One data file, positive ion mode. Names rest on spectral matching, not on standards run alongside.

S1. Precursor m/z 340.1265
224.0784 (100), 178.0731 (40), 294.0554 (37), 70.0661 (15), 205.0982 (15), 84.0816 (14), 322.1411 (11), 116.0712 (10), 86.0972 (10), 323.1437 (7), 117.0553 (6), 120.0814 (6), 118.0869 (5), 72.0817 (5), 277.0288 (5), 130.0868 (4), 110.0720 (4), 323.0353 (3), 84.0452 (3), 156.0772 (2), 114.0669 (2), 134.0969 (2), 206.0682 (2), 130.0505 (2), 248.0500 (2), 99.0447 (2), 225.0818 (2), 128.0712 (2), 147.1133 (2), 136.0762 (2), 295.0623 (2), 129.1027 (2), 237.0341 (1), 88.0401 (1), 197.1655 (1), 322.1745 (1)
Ion C13H18N5O6+, likely [M+H]+ of C13H17N5O6; structure open. Likely class: Purine nucleosides. Observed at 606 s.
Structure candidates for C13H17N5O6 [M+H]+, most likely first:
- 34% CC(Nc1nc2c(ncn2C2CC(O)C(CO)O2)c(=O)[nH]1)C(=O)O
- 66% not listed
Peaks:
- m/z 224.0784 C8H10N5O3+
- m/z 205.0982 C11H13N2O2+
- m/z 178.0731 C7H8N5O+
- m/z 120.0814 C8H10N+
- m/z 118.0869 C5H12NO2+
- m/z 117.0553 C5H9O3+
- m/z 116.0712 C5H10NO2+
- m/z 86.0972 C5H12N+
- m/z 84.0816 C5H10N+
- m/z 72.0817 C4H10N+
- m/z 70.0661 C4H8N+

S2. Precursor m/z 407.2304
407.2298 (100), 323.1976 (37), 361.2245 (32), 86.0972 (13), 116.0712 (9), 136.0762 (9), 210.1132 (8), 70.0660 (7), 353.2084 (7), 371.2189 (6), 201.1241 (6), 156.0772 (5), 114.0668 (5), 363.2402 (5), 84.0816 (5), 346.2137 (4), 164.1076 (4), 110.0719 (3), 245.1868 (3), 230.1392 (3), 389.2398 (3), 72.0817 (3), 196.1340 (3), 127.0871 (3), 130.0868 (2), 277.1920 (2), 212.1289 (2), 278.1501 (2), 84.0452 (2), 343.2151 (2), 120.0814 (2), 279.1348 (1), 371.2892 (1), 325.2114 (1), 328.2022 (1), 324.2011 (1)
Composition C20H31N4O5+; not identified further. Another ion of the same compound would help confirm this. Observed at 612 s.
Peaks:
- m/z 407.2298 C20H31N4O5+ (precursor)
- m/z 363.2402 C19H31N4O3+
- m/z 361.2245 C19H29N4O3+
- m/z 353.2084 C18H29N2O5+
- m/z 346.2137 C19H28N3O3+
- m/z 343.2151 C19H27N4O2+
- m/z 323.1976 C17H27N2O4+
- m/z 277.1920 C16H25N2O2+
- m/z 245.1868 C12H25N2O3+
- m/z 230.1392 C11H20NO4+
- m/z 212.1289 C11H18NO3+
- m/z 210.1132 C11H16NO3+
- m/z 201.1241 C9H17N2O3+
- m/z 196.1340 C11H18NO2+
- m/z 164.1076 C10H14NO+
- m/z 156.0772 C6H10N3O2+
- m/z 136.0762 C8H10NO+
- m/z 130.0868 C6H12NO2+
- m/z 127.0871 C6H11N2O+
- m/z 120.0814 C8H10N+
- m/z 116.0712 C5H10NO2+
- m/z 114.0668 C4H8N3O+
- m/z 110.0719 C5H8N3+
- m/z 86.0972 C5H12N+
- m/z 84.0816 C5H10N+
- m/z 84.0452 C4H6NO+
- m/z 72.0817 C4H10N+
- m/z 70.0660 C4H8N+

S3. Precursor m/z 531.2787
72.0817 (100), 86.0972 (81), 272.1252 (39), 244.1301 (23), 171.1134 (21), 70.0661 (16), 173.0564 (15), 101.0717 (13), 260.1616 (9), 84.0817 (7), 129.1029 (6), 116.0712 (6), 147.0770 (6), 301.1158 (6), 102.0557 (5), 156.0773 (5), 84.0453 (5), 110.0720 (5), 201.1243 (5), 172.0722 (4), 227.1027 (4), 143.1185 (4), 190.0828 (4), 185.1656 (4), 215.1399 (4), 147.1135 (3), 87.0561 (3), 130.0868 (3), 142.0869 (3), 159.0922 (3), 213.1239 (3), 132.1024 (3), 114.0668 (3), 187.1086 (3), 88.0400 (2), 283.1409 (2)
Ion C22H39N6O9+, likely [M+H]+ of C22H38N6O9; structure open. Likely class: Carboxylic acids and derivatives. Observed at 623 s.
Peaks:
- m/z 301.1158 C11H17N4O6+
- m/z 272.1252 C11H18N3O5+
- m/z 260.1616 C11H22N3O4+
- m/z 244.1301 C10H18N3O4+
- m/z 201.1243 C9H17N2O3+
- m/z 190.0828 C6H12N3O4+
- m/z 173.0564 C6H9N2O4+
- m/z 172.0722 C6H10N3O3+
- m/z 171.1134 C8H15N2O2+
- m/z 156.0773 C6H10N3O2+
- m/z 147.0770 C5H11N2O3+
- m/z 143.1185 C7H15N2O+
- m/z 129.1029 C6H13N2O+
- m/z 116.0712 C5H10NO2+
- m/z 110.0720 C5H8N3+
- m/z 102.0557 C4H8NO2+
- m/z 101.0717 C4H9N2O+
- m/z 86.0972 C5H12N+
- m/z 84.0817 C5H10N+
- m/z 84.0453 C4H6NO+
- m/z 72.0817 C4H10N+
- m/z 70.0661 C4H8N+

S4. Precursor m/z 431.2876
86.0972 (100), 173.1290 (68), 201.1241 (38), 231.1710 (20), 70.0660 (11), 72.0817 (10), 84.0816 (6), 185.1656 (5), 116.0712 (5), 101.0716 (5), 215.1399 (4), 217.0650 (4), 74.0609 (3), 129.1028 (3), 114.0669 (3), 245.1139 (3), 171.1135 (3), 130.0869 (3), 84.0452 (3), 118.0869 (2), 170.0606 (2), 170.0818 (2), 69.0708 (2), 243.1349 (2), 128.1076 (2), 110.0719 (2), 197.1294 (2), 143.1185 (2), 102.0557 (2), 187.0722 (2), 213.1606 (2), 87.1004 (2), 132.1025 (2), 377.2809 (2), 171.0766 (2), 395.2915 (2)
Ion C20H39N4O6+, likely [M+H]+ of C20H38N4O6; structure open. Observed at 626 s.
Peaks:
- m/z 231.1710 C11H23N2O3+
- m/z 215.1399 C10H19N2O3+
- m/z 201.1241 C9H17N2O3+
- m/z 185.1656 C10H21N2O+
- m/z 173.1290 C8H17N2O2+
- m/z 116.0712 C5H10NO2+
- m/z 101.0716 C4H9N2O+
- m/z 86.0972 C5H12N+
- m/z 84.0816 C5H10N+
- m/z 72.0817 C4H10N+
- m/z 70.0660 C4H8N+

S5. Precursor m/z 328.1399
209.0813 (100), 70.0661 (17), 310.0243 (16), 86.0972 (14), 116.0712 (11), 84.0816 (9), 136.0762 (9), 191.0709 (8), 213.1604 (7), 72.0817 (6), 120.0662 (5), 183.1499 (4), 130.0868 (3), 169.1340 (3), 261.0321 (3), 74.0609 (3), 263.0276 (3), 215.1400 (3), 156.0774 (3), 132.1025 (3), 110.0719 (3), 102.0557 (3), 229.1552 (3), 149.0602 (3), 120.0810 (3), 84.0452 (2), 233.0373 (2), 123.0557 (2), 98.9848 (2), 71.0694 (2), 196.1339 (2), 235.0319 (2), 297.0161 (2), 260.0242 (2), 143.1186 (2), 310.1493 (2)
Composition C15H22NO7+; not identified further. Observed at 624 s.
Peaks:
- m/z 209.0813 C11H13O4+
- m/z 191.0709 C11H11O3+
- m/z 136.0762 C8H10NO+
- m/z 120.0662 C4H10NO3+
- m/z 116.0712 C5H10NO2+
- m/z 86.0972 C5H12N+
- m/z 84.0816 C5H10N+
- m/z 72.0817 C4H10N+
- m/z 70.0661 C4H8N+

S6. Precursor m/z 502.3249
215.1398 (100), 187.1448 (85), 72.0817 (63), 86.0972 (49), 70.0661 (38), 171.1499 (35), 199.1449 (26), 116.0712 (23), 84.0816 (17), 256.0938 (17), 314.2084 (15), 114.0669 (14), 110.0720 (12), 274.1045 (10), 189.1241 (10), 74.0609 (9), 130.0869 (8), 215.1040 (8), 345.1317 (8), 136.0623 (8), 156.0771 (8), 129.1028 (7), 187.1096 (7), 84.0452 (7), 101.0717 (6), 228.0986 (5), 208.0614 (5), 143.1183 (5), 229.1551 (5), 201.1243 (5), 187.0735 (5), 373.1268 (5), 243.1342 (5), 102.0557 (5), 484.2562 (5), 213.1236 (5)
Ion C23H44N5O7+, likely [M+H]+ of C23H43N5O7; structure open. Observed at 620 s.
Peaks:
- m/z 314.2084 C15H28N3O4+
- m/z 274.1045 C10H16N3O6+
- m/z 256.0938 C10H14N3O5+
- m/z 229.1551 C11H21N2O3+
- m/z 228.0986 C9H14N3O4+
- m/z 215.1398 C10H19N2O3+
- m/z 215.1040 C9H15N2O4+
- m/z 213.1236 C10H17N2O3+
- m/z 208.0614 C10H10NO4+
- m/z 201.1243 C9H17N2O3+
- m/z 199.1449 C10H19N2O2+
- m/z 189.1241 C8H17N2O3+
- m/z 187.1448 C9H19N2O2+
- m/z 187.1096 C8H15N2O3+
- m/z 171.1499 C9H19N2O+
- m/z 156.0771 C6H10N3O2+
- m/z 143.1183 C7H15N2O+
- m/z 136.0623 C5H6N5+
- m/z 130.0869 C6H12NO2+
- m/z 129.1028 C6H13N2O+
- m/z 116.0712 C5H10NO2+
- m/z 114.0669 C4H8N3O+
- m/z 110.0720 C5H8N3+
- m/z 102.0557 C4H8NO2+
- m/z 101.0717 C4H9N2O+
- m/z 86.0972 C5H12N+
- m/z 84.0816 C5H10N+
- m/z 84.0452 C4H6NO+
- m/z 74.0609 C3H8NO+
- m/z 72.0817 C4H10N+
- m/z 70.0661 C4H8N+

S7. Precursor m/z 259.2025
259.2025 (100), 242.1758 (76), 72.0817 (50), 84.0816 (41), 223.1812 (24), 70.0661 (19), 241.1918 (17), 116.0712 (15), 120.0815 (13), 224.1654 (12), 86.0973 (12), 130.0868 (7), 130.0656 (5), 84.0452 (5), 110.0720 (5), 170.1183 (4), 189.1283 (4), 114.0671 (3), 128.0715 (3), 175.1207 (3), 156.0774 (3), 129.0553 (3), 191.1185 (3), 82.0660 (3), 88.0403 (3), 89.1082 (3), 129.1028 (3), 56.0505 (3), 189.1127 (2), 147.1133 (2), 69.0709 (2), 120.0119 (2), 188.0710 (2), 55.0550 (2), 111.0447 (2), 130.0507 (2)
Ion C13H27N2O3+, likely [M+H]+ of C13H26N2O3; structure open. Observed at 601 s.
Structure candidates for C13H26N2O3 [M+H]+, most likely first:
- 15% NCCCCNC(=O)CCCCCCCC(=O)O (in silico)
- 85% not listed
Peaks:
- m/z 259.2025 C13H27N2O3+ (precursor)
- m/z 242.1758 C13H24NO3+
- m/z 241.1918 C13H25N2O2+
- m/z 224.1654 C13H22NO2+
- m/z 223.1812 C13H23N2O+
- m/z 170.1183 C9H16NO2+
- m/z 130.0868 C6H12NO2+
- m/z 130.0656 C9H8N+
- m/z 128.0715 C6H10NO2+
- m/z 120.0815 C8H10N+
- m/z 116.0712 C5H10NO2+
- m/z 86.0973 C5H12N+
- m/z 84.0816 C5H10N+
- m/z 84.0452 C4H6NO+
- m/z 72.0817 C4H10N+
- m/z 70.0661 C4H8N+

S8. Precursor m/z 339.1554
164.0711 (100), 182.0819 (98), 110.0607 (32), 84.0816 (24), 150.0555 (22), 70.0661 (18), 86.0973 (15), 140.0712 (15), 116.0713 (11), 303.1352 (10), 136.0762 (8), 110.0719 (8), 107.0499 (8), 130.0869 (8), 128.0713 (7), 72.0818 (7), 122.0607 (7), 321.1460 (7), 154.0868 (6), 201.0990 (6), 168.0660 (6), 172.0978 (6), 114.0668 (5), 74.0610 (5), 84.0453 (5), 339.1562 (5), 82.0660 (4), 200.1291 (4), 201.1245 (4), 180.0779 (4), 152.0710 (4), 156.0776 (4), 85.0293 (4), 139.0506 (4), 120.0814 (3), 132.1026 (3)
Composition C16H23N2O6+; not identified further. Observed at 631 s.
Peaks:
- m/z 339.1562 C16H23N2O6+ (precursor)
- m/z 321.1460 C16H21N2O5+
- m/z 303.1352 C16H19N2O4+
- m/z 201.1245 C9H17N2O3+
- m/z 200.1291 C10H18NO3+
- m/z 182.0819 C9H12NO3+
- m/z 172.0978 C8H14NO3+
- m/z 168.0660 C8H10NO3+
- m/z 164.0711 C9H10NO2+
- m/z 154.0868 C8H12NO2+
- m/z 150.0555 C8H8NO2+
- m/z 140.0712 C7H10NO2+
- m/z 136.0762 C8H10NO+
- m/z 130.0869 C6H12NO2+
- m/z 128.0713 C6H10NO2+
- m/z 122.0607 C7H8NO+
- m/z 116.0713 C5H10NO2+
- m/z 110.0607 C6H8NO+
- m/z 107.0499 C7H7O+
- m/z 86.0973 C5H12N+
- m/z 84.0816 C5H10N+
- m/z 84.0453 C4H6NO+
- m/z 82.0660 C5H8N+
- m/z 74.0610 C3H8NO+
- m/z 72.0818 C4H10N+
- m/z 70.0661 C4H8N+

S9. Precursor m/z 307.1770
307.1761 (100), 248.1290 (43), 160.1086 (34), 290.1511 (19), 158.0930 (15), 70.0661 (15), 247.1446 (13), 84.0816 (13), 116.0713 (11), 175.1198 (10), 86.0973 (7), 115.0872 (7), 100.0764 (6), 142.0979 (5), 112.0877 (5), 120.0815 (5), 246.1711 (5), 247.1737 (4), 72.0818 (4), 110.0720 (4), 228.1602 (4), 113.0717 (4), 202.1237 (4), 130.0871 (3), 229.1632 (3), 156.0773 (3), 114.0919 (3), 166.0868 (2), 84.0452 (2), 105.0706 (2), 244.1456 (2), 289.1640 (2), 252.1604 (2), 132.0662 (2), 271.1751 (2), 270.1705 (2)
FA 9:4 amide of arginine, C15H22N4O3, [M+H]+ (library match). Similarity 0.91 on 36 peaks. Observed at 621 s.
Peaks:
- m/z 307.1761 C15H23N4O3+ (precursor)
- m/z 290.1511 C15H20N3O3+
- m/z 248.1290 C14H18NO3+
- m/z 247.1446 C14H19N2O2+
- m/z 244.1456 C14H18N3O+
- m/z 202.1237 C13H16NO+
- m/z 175.1198 C6H15N4O2+
- m/z 160.1086 C6H14N3O2+
- m/z 158.0930 C6H12N3O2+
- m/z 156.0773 C6H10N3O2+
- m/z 142.0979 C6H12N3O+
- m/z 130.0871 C6H12NO2+
- m/z 120.0815 C8H10N+
- m/z 116.0713 C5H10NO2+
- m/z 115.0872 C5H11N2O+
- m/z 114.0919 C6H12NO+
- m/z 113.0717 C5H9N2O+
- m/z 112.0877 C5H10N3+
- m/z 110.0720 C5H8N3+
- m/z 105.0706 C8H9+
- m/z 100.0764 C5H10NO+
- m/z 86.0973 C5H12N+
- m/z 84.0816 C5H10N+
- m/z 84.0452 C4H6NO+
- m/z 72.0818 C4H10N+
- m/z 70.0661 C4H8N+

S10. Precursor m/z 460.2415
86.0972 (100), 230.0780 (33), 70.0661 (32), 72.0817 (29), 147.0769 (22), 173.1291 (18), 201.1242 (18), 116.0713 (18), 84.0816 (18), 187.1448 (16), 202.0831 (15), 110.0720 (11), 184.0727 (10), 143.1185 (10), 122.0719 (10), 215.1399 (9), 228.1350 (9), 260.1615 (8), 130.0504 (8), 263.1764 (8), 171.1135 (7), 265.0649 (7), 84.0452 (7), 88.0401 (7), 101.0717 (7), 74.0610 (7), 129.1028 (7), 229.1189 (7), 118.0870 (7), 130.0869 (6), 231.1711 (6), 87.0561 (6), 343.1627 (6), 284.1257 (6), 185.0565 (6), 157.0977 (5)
Ion C19H34N5O8+, likely [M+H]+ of C19H33N5O8; structure open. Likely class: Polypeptides. Observed at 608 s.
Peaks:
- m/z 343.1627 C14H23N4O6+
- m/z 284.1257 C12H18N3O5+
- m/z 263.1764 C15H23N2O2+
- m/z 260.1615 C11H22N3O4+
- m/z 231.1711 C11H23N2O3+
- m/z 230.0780 C8H12N3O5+
- m/z 229.1189 C10H17N2O4+
- m/z 228.1350 C10H18N3O3+
- m/z 215.1399 C10H19N2O3+
- m/z 202.0831 C7H12N3O4+
- m/z 201.1242 C9H17N2O3+
- m/z 187.1448 C9H19N2O2+
- m/z 185.0565 C7H9N2O4+
- m/z 184.0727 C7H10N3O3+
- m/z 173.1291 C8H17N2O2+
- m/z 171.1135 C8H15N2O2+
- m/z 157.0977 C7H13N2O2+
- m/z 147.0769 C5H11N2O3+
- m/z 143.1185 C7H15N2O+
- m/z 130.0869 C6H12NO2+
- m/z 130.0504 C5H8NO3+
- m/z 129.1028 C6H13N2O+
- m/z 122.0719 C6H8N3+
- m/z 118.0870 C5H12NO2+
- m/z 116.0713 C5H10NO2+
- m/z 110.0720 C5H8N3+
- m/z 101.0717 C4H9N2O+
- m/z 88.0401 C3H6NO2+
- m/z 87.0561 C3H7N2O+
- m/z 86.0972 C5H12N+
- m/z 84.0816 C5H10N+
- m/z 84.0452 C4H6NO+
- m/z 74.0610 C3H8NO+
- m/z 72.0817 C4H10N+
- m/z 70.0661 C4H8N+

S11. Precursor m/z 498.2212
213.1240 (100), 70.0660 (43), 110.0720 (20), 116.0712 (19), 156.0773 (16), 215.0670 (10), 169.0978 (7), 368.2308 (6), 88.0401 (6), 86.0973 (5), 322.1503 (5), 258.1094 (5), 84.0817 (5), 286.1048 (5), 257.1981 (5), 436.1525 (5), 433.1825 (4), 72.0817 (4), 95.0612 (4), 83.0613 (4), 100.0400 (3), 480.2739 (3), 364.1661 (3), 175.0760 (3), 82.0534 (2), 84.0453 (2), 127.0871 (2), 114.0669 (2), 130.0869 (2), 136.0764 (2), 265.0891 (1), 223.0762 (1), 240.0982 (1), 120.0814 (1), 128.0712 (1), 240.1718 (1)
Ion C21H32N5O9+, likely [M+H]+ of C21H31N5O9; structure open. Likely class: Polypeptides. Observed at 616 s.
Structure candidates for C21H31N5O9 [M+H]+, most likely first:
- 11% CC(=O)NCC(=O)NC(CC(=O)O)C(=O)NC(C)C(=O)N1CCCC1C(=O)N1CCCC1C(=O)O (in silico)
- 89% not listed
Peaks:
- m/z 368.2308 C17H30N5O4+
- m/z 286.1048 C11H16N3O6+
- m/z 258.1094 C10H16N3O5+
- m/z 257.1981 C12H25N4O2+
- m/z 215.0670 C8H11N2O5+
- m/z 213.1240 C10H17N2O3+
- m/z 169.0978 C8H13N2O2+
- m/z 156.0773 C6H10N3O2+
- m/z 116.0712 C5H10NO2+
- m/z 110.0720 C5H8N3+
- m/z 95.0612 C5H7N2+
- m/z 88.0401 C3H6NO2+
- m/z 86.0973 C5H12N+
- m/z 84.0817 C5H10N+
- m/z 72.0817 C4H10N+
- m/z 70.0660 C4H8N+

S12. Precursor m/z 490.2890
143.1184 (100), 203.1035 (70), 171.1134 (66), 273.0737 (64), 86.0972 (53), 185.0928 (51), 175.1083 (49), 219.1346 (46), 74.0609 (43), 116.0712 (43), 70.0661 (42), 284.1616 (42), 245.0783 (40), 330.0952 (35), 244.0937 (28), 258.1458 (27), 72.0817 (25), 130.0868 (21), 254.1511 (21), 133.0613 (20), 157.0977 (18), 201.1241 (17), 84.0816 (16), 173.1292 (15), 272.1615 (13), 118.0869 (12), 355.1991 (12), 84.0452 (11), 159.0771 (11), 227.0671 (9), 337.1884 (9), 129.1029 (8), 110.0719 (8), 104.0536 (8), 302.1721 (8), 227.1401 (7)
Ion C21H40N5O8+, likely [M+H]+ of C21H39N5O8; structure open. Observed at 603 s.
Peaks:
- m/z 355.1991 C16H27N4O5+
- m/z 337.1884 C15H29O8+
- m/z 302.1721 C13H24N3O5+
- m/z 284.1616 C13H22N3O4+
- m/z 273.0737 C10H13N2O7+
- m/z 272.1615 C12H22N3O4+
- m/z 258.1458 C11H20N3O4+
- m/z 254.1511 C12H20N3O3+
- m/z 245.0783 C9H13N2O6+
- m/z 244.0937 C9H14N3O5+
- m/z 227.1401 C11H19N2O3+
- m/z 227.0671 C9H11N2O5+
- m/z 219.1346 C9H19N2O4+
- m/z 203.1035 C8H15N2O4+
- m/z 201.1241 C9H17N2O3+
- m/z 185.0928 C8H13N2O3+
- m/z 175.1083 C7H15N2O3+
- m/z 173.1292 C8H17N2O2+
- m/z 171.1134 C8H15N2O2+
- m/z 159.0771 C6H11N2O3+
- m/z 157.0977 C7H13N2O2+
- m/z 143.1184 C7H15N2O+
- m/z 133.0613 C4H9N2O3+
- m/z 130.0868 C6H12NO2+
- m/z 129.1029 C6H13N2O+
- m/z 118.0869 C5H12NO2+
- m/z 116.0712 C5H10NO2+
- m/z 110.0719 C5H8N3+
- m/z 86.0972 C5H12N+
- m/z 84.0816 C5H10N+
- m/z 84.0452 C4H6NO+
- m/z 74.0609 C3H8NO+
- m/z 72.0817 C4H10N+
- m/z 70.0661 C4H8N+

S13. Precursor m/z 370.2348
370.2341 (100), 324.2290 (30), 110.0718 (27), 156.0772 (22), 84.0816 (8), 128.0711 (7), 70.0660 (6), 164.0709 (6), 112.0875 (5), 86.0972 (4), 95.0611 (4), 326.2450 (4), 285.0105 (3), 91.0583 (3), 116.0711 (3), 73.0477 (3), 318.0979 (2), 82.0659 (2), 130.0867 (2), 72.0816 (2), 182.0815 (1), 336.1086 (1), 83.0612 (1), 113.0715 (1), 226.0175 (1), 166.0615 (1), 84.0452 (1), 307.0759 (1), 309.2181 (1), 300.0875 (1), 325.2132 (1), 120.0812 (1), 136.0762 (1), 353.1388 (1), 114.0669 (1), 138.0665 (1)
Best ion formula, uncertain: C18H32N3O5+. Observed at 618 s.
Peaks:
- m/z 370.2341 C18H32N3O5+ (precursor)
- m/z 326.2450 C17H32N3O3+
- m/z 324.2290 C17H30N3O3+
- m/z 182.0815 C9H12NO3+
- m/z 164.0709 C9H10NO2+
- m/z 156.0772 C6H10N3O2+
- m/z 130.0867 C6H12NO2+
- m/z 128.0711 C6H10NO2+
- m/z 116.0711 C5H10NO2+
- m/z 112.0875 C5H10N3+
- m/z 110.0718 C5H8N3+
- m/z 95.0611 C5H7N2+
- m/z 86.0972 C5H12N+
- m/z 84.0816 C5H10N+
- m/z 82.0659 C5H8N+
- m/z 72.0816 C4H10N+
- m/z 70.0660 C4H8N+

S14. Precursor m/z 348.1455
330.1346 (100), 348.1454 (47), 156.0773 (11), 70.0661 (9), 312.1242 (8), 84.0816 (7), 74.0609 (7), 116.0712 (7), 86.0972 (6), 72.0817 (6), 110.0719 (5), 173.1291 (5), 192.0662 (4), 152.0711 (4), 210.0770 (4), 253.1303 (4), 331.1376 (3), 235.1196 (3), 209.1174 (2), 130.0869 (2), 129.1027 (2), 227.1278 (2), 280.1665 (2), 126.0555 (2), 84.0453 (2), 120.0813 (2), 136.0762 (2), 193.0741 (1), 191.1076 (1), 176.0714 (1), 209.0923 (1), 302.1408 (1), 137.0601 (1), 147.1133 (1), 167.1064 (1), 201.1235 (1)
Ion C18H22NO6+, likely [M+H]+ of C18H21NO6; structure open. Observed at 614 s.
Peaks:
- m/z 348.1454 C18H22NO6+ (precursor)
- m/z 330.1346 C18H20NO5+
- m/z 312.1242 C18H18NO4+
- m/z 116.0712 C5H10NO2+
- m/z 86.0972 C5H12N+
- m/z 84.0816 C5H10N+
- m/z 74.0609 C3H8NO+
- m/z 72.0817 C4H10N+
- m/z 70.0661 C4H8N+

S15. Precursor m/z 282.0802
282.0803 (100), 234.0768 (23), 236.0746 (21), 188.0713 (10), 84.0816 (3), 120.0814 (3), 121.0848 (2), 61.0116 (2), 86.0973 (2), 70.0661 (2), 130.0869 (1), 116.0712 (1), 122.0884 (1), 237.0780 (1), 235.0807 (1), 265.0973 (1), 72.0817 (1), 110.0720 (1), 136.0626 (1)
Best ion formula, uncertain: C13H16NO4S+. Observed at 618 s.
Peaks:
- m/z 282.0803 C13H16NO4S+ (precursor)
- m/z 236.0746 C12H14NO2S+
- m/z 234.0768 C12H12NO4+
- m/z 188.0713 C11H10NO2+
- m/z 130.0869 C6H12NO2+
- m/z 120.0814 C8H10N+
- m/z 116.0712 C5H10NO2+
- m/z 86.0973 C5H12N+
- m/z 84.0816 C5H10N+
- m/z 70.0661 C4H8N+
- m/z 61.0116 C2H5S+

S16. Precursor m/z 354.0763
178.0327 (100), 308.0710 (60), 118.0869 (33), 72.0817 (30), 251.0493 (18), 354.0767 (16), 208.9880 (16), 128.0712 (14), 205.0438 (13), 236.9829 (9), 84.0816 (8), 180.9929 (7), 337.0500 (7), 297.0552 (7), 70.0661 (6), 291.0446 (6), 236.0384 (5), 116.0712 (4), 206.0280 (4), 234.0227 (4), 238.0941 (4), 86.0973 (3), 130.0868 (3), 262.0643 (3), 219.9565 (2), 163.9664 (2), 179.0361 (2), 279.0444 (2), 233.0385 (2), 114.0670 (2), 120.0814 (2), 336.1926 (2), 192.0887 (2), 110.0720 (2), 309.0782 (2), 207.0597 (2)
Ion C14H16N3O6S+, likely [M+H]+ of C14H15N3O6S; structure open. Likely class: Carboxylic acids and derivatives. Observed at 626 s.
Peaks:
- m/z 354.0767 C14H16N3O6S+ (precursor)
- m/z 337.0500 C14H13N2O6S+
- m/z 308.0710 C13H14N3O4S+
- m/z 297.0552 C12H13N2O5S+
- m/z 291.0446 C13H11N2O4S+
- m/z 251.0493 C11H11N2O3S+
- m/z 236.0384 C11H10NO3S+
- m/z 208.9880 C4H5N2O6S+
- m/z 205.0438 C10H9N2OS+
- m/z 180.9929 C3H5N2O5S+
- m/z 178.0327 C9H8NOS+
- m/z 128.0712 C6H10NO2+
- m/z 116.0712 C5H10NO2+
- m/z 84.0816 C5H10N+
- m/z 72.0817 C4H10N+
- m/z 70.0661 C4H8N+

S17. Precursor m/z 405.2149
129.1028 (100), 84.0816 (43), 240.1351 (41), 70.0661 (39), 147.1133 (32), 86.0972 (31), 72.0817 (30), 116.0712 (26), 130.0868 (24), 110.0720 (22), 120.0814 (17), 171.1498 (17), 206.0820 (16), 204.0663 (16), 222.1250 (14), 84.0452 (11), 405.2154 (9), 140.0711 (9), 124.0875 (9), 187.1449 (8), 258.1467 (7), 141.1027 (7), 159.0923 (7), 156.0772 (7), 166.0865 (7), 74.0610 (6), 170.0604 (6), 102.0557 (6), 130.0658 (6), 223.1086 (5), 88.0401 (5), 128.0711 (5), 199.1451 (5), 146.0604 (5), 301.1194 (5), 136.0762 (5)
Composition C20H29N4O5+; not identified further. Observed at 599 s.
Peaks:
- m/z 405.2154 C20H29N4O5+ (precursor)
- m/z 301.1194 C16H17N2O4+
- m/z 258.1467 C11H20N3O4+
- m/z 240.1351 C11H18N3O3+
- m/z 223.1086 C11H15N2O3+
- m/z 222.1250 C11H16N3O2+
- m/z 206.0820 C11H12NO3+
- m/z 204.0663 C11H10NO3+
- m/z 199.1451 C10H19N2O2+
- m/z 187.1449 C9H19N2O2+
- m/z 171.1498 C9H19N2O+
- m/z 170.0604 C11H8NO+
- m/z 166.0865 C9H12NO2+
- m/z 159.0923 C10H11N2+
- m/z 156.0772 C6H10N3O2+
- m/z 147.1133 C6H15N2O2+
- m/z 146.0604 C9H8NO+
- m/z 141.1027 C7H13N2O+
- m/z 140.0711 C7H10NO2+
- m/z 136.0762 C8H10NO+
- m/z 130.0868 C6H12NO2+
- m/z 130.0658 C9H8N+
- m/z 129.1028 C6H13N2O+
- m/z 128.0711 C6H10NO2+
- m/z 124.0875 C6H10N3+
- m/z 120.0814 C8H10N+
- m/z 116.0712 C5H10NO2+
- m/z 110.0720 C5H8N3+
- m/z 102.0557 C4H8NO2+
- m/z 88.0401 C3H6NO2+
- m/z 86.0972 C5H12N+
- m/z 84.0816 C5H10N+
- m/z 84.0452 C4H6NO+
- m/z 74.0610 C3H8NO+
- m/z 72.0817 C4H10N+
- m/z 70.0661 C4H8N+

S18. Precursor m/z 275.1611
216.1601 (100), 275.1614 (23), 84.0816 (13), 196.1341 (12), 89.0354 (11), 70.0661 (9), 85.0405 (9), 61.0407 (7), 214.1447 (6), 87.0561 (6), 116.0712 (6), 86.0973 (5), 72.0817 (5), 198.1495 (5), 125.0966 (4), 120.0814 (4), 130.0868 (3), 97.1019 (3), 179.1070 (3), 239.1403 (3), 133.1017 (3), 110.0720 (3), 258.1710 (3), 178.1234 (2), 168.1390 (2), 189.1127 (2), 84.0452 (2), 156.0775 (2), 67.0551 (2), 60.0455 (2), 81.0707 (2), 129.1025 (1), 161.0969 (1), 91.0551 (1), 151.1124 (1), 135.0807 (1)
Best ion formula, uncertain: C12H23N2O5+. Observed at 614 s.
Peaks:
- m/z 275.1614 C12H23N2O5+ (precursor)
- m/z 216.1601 C11H22NO3+
- m/z 214.1447 C11H20NO3+
- m/z 198.1495 C11H20NO2+
- m/z 196.1341 C11H18NO2+
- m/z 125.0966 C8H13O+
- m/z 120.0814 C8H10N+
- m/z 116.0712 C5H10NO2+
- m/z 89.0354 C2H5N2O2+
- m/z 87.0561 C3H7N2O+
- m/z 86.0973 C5H12N+
- m/z 85.0405 C3H5N2O+
- m/z 84.0816 C5H10N+
- m/z 72.0817 C4H10N+
- m/z 70.0661 C4H8N+

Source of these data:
Source given for the study: C57BL/6
MS platform: Q-Exactive
Study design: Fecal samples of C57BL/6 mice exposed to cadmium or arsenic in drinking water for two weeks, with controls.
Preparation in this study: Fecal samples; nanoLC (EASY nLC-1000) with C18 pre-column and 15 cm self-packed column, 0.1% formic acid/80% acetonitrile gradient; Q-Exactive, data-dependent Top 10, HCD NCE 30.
Run details: method: nanoLC Q-Exactive positive DDA
Project: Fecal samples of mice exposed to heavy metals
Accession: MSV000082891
